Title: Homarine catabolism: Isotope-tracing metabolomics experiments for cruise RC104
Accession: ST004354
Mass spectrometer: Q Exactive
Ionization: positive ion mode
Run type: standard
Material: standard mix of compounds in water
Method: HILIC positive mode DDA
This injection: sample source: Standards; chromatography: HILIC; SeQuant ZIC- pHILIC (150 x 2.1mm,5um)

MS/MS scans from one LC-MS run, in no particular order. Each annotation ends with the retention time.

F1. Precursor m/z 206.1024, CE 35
strong (>30%): 87.0447 [C4H7O2+ loss of C4H9NO3]
medium (5-30%): 85.0291 [C4H5O2+ loss of C4H11NO3] 103.0394 [C4H7O3+ loss of C4H9NO2] 120.9728 197.9743 206.1024 [C8H16NO5+ (precursor)]
weak (<5%): 51.9088 85.1213 116.0532 183.0116 188.0922 191.1430 196.9194
Call: Composition C8H16NO5+; not identified further. (p = 0.99). Retention 10.2 min.
Chance of each structure for C8H12O5 [M+NH4]+: 7% 4-(3-oxobutanoyloxy)butanoic acid, CC(=O)CC(=O)OCCCC(=O)O (in silico) | 3% 1,4-dioxan-2-yl 3-oxobutanoate, CC(=O)CC(=O)OC1COCCO1 | 90% not listed

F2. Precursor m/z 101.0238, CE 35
strong (>30%): 55.0187 [C3H3O+ loss of CH2O2] 73.0291 [C3H5O2+ loss of CO]
medium (5-30%): 91.0395 101.0238 [C4H5O3+ (precursor)]
weak (<5%): 56.0503 57.0707 59.0611 59.9616 61.9663 63.9468 69.9319 72.0815 74.0971 84.0689 84.0815
Call: Composition C4H5O3+; not identified further. (p = 1.00). Retention 10.7 min.
Chance of each structure for C4H6O4 [M+H-H2O]+: 30% Succinic acid, O=C(O)CCC(=O)O | 6% Methylmalonic acid, CC(C(=O)O)C(=O)O | 64% not listed

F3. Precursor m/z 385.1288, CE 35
strong (>30%): 134.0272 [C4H8NO2S+ from *SCCC(N)C(=O)O] 136.0619 [C5H6N5+ protonated adenine]
medium (5-30%): 88.0222 [C3H6NS+] 250.0745 [C9H16NO5S+ from *C1OC(CSCCC(N)C(=O)O)C(O)C1O] 385.1290 [C14H21N6O5S+ (precursor)]
weak (<5%): 97.0290 [C5H5O2+] 99.0444 [C5H7O2+] 232.0638 [C9H14NO4S+ loss of C5H7N5O]
Call: Level 2: S-adenosylhomocysteine | C14H20N6O5S | [M+H]+ | Nc1ncnc2c1ncn2C1OC(CSCCC(N)C(=O)O)C(O)C1O Isomers are not excluded. Retention 10.6 min.

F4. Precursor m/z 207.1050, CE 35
strong (>30%): 117.0549 [C5H9O3+ loss of C4H10S] 145.0860 [C7H13O3+ loss of C2H6S]
medium (5-30%): 55.0551 [C4H7+ loss of C5H12O3S] 57.0343 [C3H5O+ loss of C6H14O2S] 99.0445 [C5H7O2+ loss of C4H12OS] 184.0442 207.1048 [C9H19O3S+ (precursor)]
weak (<5%): 71.0134 71.0498 75.0448 [C3H7O2+ loss of C6H12OS] 85.0653 87.0446 88.0480 89.0238 103.0757 127.0758 140.0556 143.0192 143.0303 161.0294 198.9713 202.0564
Call: C9H19O3S+; most likely C9H19O3S as [M]+. No structure assigned. Likely class: Hydroxy acids and derivatives. (p = 0.96). Retention 9.2 min.
Chance of each structure for C9H19O3S [M]+: 21% CCOC(=O)CC(O)CC[S+](C)C (in silico) | 79% not listed

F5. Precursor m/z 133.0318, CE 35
strong (>30%): 61.0114 [C2H5S+ loss of C3H4O2] 87.0269 [C4H7S+ loss of CH2O2] 133.0319 [C5H9O2S+ (precursor)]
medium (5-30%): 85.0290 [C4H5O2+ loss of CH4S] 105.0009 [C3H5O2S+ loss of C2H4] 105.0373 [C4H9OS+ loss of CO]
weak (<5%): 53.0394 57.0344 58.9958 [C2H3S+ loss of C3H6O2] 72.0814 74.9906 75.0270 [C3H7S+ loss of C2H2O2] 77.0062 85.0113 [C4H5S+ loss of CH4O2] 86.0971 87.1005 89.0425 91.0217 115.0212
Call: Composition C5H9O2S+; not identified further. Likely class: Lactones. May be an in-source fragment. (p = 1.00). Retention 8.3 min.

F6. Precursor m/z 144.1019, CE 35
strong (>30%): 58.0659 [C3H8N+ loss of C4H6O2] 144.1020 [C7H14NO2+ (precursor)]
medium (5-30%): 59.0738
weak (<5%): 84.0814 121.9662
Call: Composition C7H14NO2+; not identified further. (p = 1.00). Retention 10.2 min.
Chance of each structure for C7H14NO2 [M]+: 15% trimethyl-(2-oxooxolan-3-yl)azanium, C[N+](C)(C)C1CCOC1=O | 7% 4-(trimethylammonio)but-2-enoate, C[N+](C)(C)CC=CC(=O)O | 78% not listed

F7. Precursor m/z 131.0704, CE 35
strong (>30%): 57.0344 [C3H5O+ loss of C3H6O2] 61.0293 [C2H5O2+ loss of C4H6O] 71.0499 [C4H7O+ loss of C2H4O2] 103.0395 [C4H7O3+ loss of C2H4] 131.0706 [C6H11O3+ (precursor)]
medium (5-30%): 71.0136 [C3H3O2+ loss of C3H8O] 99.0447 [C5H7O2+ loss of CH4O] 113.0601 [C6H9O2+ loss of H2O]
weak (<5%): 70.0658 75.0560 87.0923 89.0238 110.9695 117.0551 [C5H9O3+ loss of CH2]
Call: Composition C6H11O3+; not identified further. (p = 1.00). Retention 10.5 min.

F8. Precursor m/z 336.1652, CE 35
strong (>30%): 87.0447 [C4H7O2+]
medium (5-30%): 85.0290 [C4H5O2+] 103.0394 [C4H7O3+] 189.0762 [C8H13O5+ loss of C6H13NO3] 218.9523 218.9655 234.1341 [C10H20NO5+ loss of C4H6O3]
weak (<5%): 95.0858 116.9667 133.8622 140.8289 204.1459 207.8400 274.7959
Call: Composition C14H26NO8+; not identified further. (p = 0.91). Retention 9.4 min.

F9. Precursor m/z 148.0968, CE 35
strong (>30%): 74.0244 [C2H4NO2+ loss of C4H10O] 84.0814 [C5H10N+ loss of CH2O2 + H2O]
medium (5-30%): 58.0659 [C3H8N+ loss of C3H6O3] 95.0496 [C6H7O+ loss of 2 H2O + NH3] 102.0918 [C5H12NO+ loss of CH2O2] 113.0600 [C6H9O2+ loss of H2O + NH3] 130.0865 [C6H12NO2+ loss of H2O] 148.0969 [C6H14NO3+ (precursor)]
weak (<5%): 51.9360 52.9702 57.0707 [C4H9+ loss of C2H5NO3] 67.0549 [C5H7+ loss of CH7NO3] 86.0970 [C5H12N+ leucine/isoleucine immonium] 130.0289 130.9790
Call: Putatively Hydroxyisoleucine (C6H13NO3, [M+H]+): CC(O)C(C)C(N)C(=O)O Isomers are not excluded. Retention 9.3 min.

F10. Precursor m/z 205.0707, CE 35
strong (>30%): 87.0447 [C4H7O2+ loss of C4H6O4] 101.0238 [C4H5O3+ loss of C4H8O3] 196.9733
medium (5-30%): 73.0291 [C3H5O2+ loss of C5H8O4] 119.0341 [C4H7O4+ loss of C4H6O2] 149.0235 178.9629
weak (<5%): 85.0290 146.8198
Call: Composition C8H13O6+; not identified further. (p = 0.99). Retention 10.7 min.

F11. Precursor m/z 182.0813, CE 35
strong (>30%): 123.0443 [C7H7O2+ loss of C2H5NO] 136.0758 [C8H10NO+ loss of CH2O2] 165.0547 [C9H9O3+ loss of NH3]
medium (5-30%): 91.0548 [C7H7+ loss of C2H5NO3] 119.0494 [C8H7O+ loss of CH5NO2] 136.0000 147.0441 [C9H7O2+ loss of H2O + NH3] 154.0103 182.0813 [C9H12NO3+ (precursor)]
weak (<5%): 95.0497 [C6H7O+ loss of C3H5NO2] 99.9710 117.9815 117.9903 134.9991 135.9918 153.0095 159.0159 177.0265
Call: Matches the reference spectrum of Tyrosine. Formula C9H11NO3, ion [M+H]+, structure NC(Cc1ccc(O)cc1)C(=O)O. Regioisomers cannot be ruled out by MS2. Retention 9.9 min.

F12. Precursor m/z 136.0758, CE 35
strong (>30%): 91.0548 [C7H7+ loss of CH3NO] 119.0494 [C8H7O+ loss of NH3] 136.0757 [C8H10NO+ (precursor)]
medium (5-30%): 118.0655 [C8H8N+ loss of H2O] 121.0889
weak (<5%): 109.0651
Call: Composition C8H10NO+; not identified further. May be an in-source fragment. (p = 1.00). Retention 9.9 min.

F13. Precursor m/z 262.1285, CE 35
strong (>30%): 85.0291 [C4H5O2+ loss of C7H15NO4] 262.1286 [C11H20NO6+ (precursor)]
medium (5-30%): 59.0738 60.0816 [C3H10N+] 144.1021 [C7H14NO2+ loss of C4H6O4] 218.1389
weak (<5%): 57.0343 [C3H5O+] 58.0660 101.0237 [C4H5O3+ loss of C7H15NO3] 103.0395 [C4H7O3+ loss of C7H13NO3] 162.1126 203.0552 [C8H11O6+ loss of C3H9N]
Call: [M+H]+ of CAR 4:1;O2, C11H19NO6; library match, given at the level the spectrum supports. Retention 10.3 min.

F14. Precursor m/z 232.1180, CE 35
strong (>30%): 74.0245 [C2H4NO2+ loss of C8H14O3] 85.0291 [C4H5O2+ loss of C6H13NO3] 114.0554 [C5H8NO2+ loss of C5H10O3] 130.0866 [C6H12NO2+ loss of C4H6O3] 142.0502 [C6H8NO3+ loss of C4H10O2] 160.0607 [C6H10NO4+ loss of C4H8O] 232.1182 [C10H18NO5+ (precursor)]
medium (5-30%): 84.0452 [C4H6NO+ loss of C6H12O4] 84.0815 [C5H10N+ loss of C5H8O5] 86.0608 [C4H8NO+ loss of C6H10O4] 87.0448 [C4H7O2+ loss of C6H11NO3] 113.0602 [C6H9O2+ loss of C4H9NO3] 124.0760 [C7H10NO+ loss of C3H8O4] 126.0917 [C7H12NO+ loss of C3H6O4] 142.0865 [C7H12NO2+ loss of C3H6O3] 150.0917 [C9H12NO+ loss of CH6O4] 152.1072 [C9H14NO+ loss of CH4O4] 168.1022 [C9H14NO2+ loss of CH2O2 + H2O] 190.9567 196.0971 [C10H14NO3+ loss of 2 H2O] 208.9675 214.1079 [C10H16NO4+ loss of H2O]
Call: Composition C10H18NO5+; not identified further. (p = 1.00). Retention 9.7 min.

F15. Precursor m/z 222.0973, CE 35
strong (>30%): 87.0447 [C4H7O2+ loss of C4H9NO4] 101.0238 [C4H5O3+ loss of C4H11NO3] 119.0343 [C4H7O4+ loss of C4H9NO2]
medium (5-30%): 67.0531 107.0497 [C7H7O+ loss of CH9NO5] 119.0494 137.0409 157.9821 166.0867 172.9585 175.9926 176.0256 178.1227 193.9907 195.9414 198.9597 198.9715 199.0452 217.0429 218.9254
weak (<5%): 164.8017 217.0048
Call: C8H16NO6+; most likely C8H12O6 as [M+NH4]+. No structure assigned. (p = 0.98). Retention 10.7 min.
Chance of each structure for C8H12O6 [M+NH4]+: 14% CC(CC(=O)O)OC(=O)CCC(=O)O (in silico) | 4% 4-(1-acetyloxyethoxy)-4-oxobutanoic acid, CC(=O)OC(C)OC(=O)CCC(=O)O | 82% not listed

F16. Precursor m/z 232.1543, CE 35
strong (>30%): 74.0244 [C2H4NO2+ loss of C9H18O2] 114.0554 [C5H8NO2+ loss of C6H14O2] 130.0865 [C6H12NO2+ loss of C5H10O2] 142.0500 160.0606 [C6H10NO4+ loss of C5H12]
medium (5-30%): 58.0660 [C3H8N+ loss of C8H14O4] 84.0451 [C4H6NO+ loss of C7H16O3] 84.0815 [C5H10N+ loss of C6H12O4] 85.0291 [C4H5O2+ loss of C7H17NO2] 86.0607 [C4H8NO+ loss of C7H14O3] 87.0447 [C4H7O2+ loss of C7H15NO2] 95.0496 [C6H7O+ loss of C5H15NO3] 113.0601 [C6H9O2+ loss of C5H13NO2] 124.0760 [C7H10NO+ loss of C4H12O3] 126.0916 [C7H12NO+ loss of C4H10O3] 142.0864 [C7H12NO2+ loss of C4H10O2] 150.0915 [C9H12NO+ loss of C2H10O3] 152.1072 [C9H14NO+ loss of C2H8O3] 168.1023 [C9H14NO2+ loss of C2H8O2] 196.0971 208.9672 214.1076
Call: Composition C11H22NO4+; not identified further. (p = 0.95). Retention 9.8 min.

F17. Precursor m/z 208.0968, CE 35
strong (>30%): 123.0443 [C7H7O2+ loss of C4H7NO] 162.0915 [C10H12NO+ loss of CH2O2] 165.0548 [C9H9O3+ loss of C2H5N] 208.0971 [C11H14NO3+ (precursor)]
medium (5-30%): 76.0250 100.0249 107.0494 [C7H7O+ loss of C4H7NO2] 118.0352 119.0495 [C8H7O+ loss of C3H7NO2] 121.0652 [C8H9O+ loss of C3H5NO2] 134.0602 [C8H8NO+ loss of C3H6O2] 136.0759 [C8H10NO+ loss of C3H4O2] 145.0859 147.0442 [C9H7O2+ loss of C2H7NO] 149.0598 [C9H9O2+ loss of C2H5NO] 152.1073 [C9H14NO+ loss of C2O2] 162.0613 180.0718 185.0449 185.0771 203.0879 203.1242
Call: Composition C11H14NO3+; not identified further. Likely class: Carboxylic acids and derivatives. (p = 0.99). Retention 9.8 min.

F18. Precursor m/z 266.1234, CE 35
strong (>30%): 126.0552 [C6H8NO2+ loss of C4H12O5] 144.0656 [C6H10NO3+ loss of C4H10O4] 216.0867 [C9H14NO5+ loss of CH6O2] 234.0972 [C9H16NO6+ loss of CH4O] 266.1234 [C10H20NO7+ (precursor)]
medium (5-30%): 56.0503 [C3H6N+] 68.0502 [C4H6N+ loss of C6H14O7] 70.0658 [C4H8N+ loss of C6H12O7] 72.0451 [C3H6NO+ loss of C7H14O6] 80.0501 [C5H6N+ loss of C5H14O7] 84.0451 [C4H6NO+ loss of C6H14O6] 96.0449 [C5H6NO+ loss of C5H14O6] 97.0289 [C5H5O2+ loss of C5H15NO5] 98.0606 [C5H8NO+ loss of C5H12O6] 114.0553 [C5H8NO2+ loss of C5H12O5]
weak (<5%): 86.0606 [C4H8NO+ loss of C6H12O6] 99.0446 127.0391 186.0763 [C8H12NO4+ loss of C2H8O3] 191.0251 217.0260 220.0514
Call: C10H20NO7+; most likely C10H19NO7 as [M+H]+. No structure assigned. Likely class: Organooxygen compounds. (p = 0.99). Retention 8.7 min.
Chance of each structure for C10H19NO7 [M+H]+: 17% COC1OC(CO)C(O)C(OC(C)C(=O)O)C1N (in silico) | 83% not listed

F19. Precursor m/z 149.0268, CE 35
strong (>30%): 65.0064 [CH5OS+ loss of C4H4O2] 149.0237 149.0269 [C5H9O3S+ (precursor)]
medium (5-30%): 57.0344 [C3H5O+ loss of C2H4O2S] 61.0115 [C2H5S+ loss of C3H4O3] 62.9908 [CH3OS+ loss of C4H6O2] 65.0394 [C5H5+ loss of H4O3S] 121.0279 121.0332 [C4H9O2S+ loss of CO]
weak (<5%): 68.0264 75.0271 [C3H7S+ loss of C2H2O3] 78.9075 85.0291 [C4H5O2+ loss of CH4OS] 86.0369 93.0342 103.0396 [C4H7O3+ loss of CH2S] 105.0340 109.9190 111.0445 114.8873 121.0397 125.9977
Call: Composition C5H9O3S+; not identified further. (p = 0.99). Retention 10.4 min.
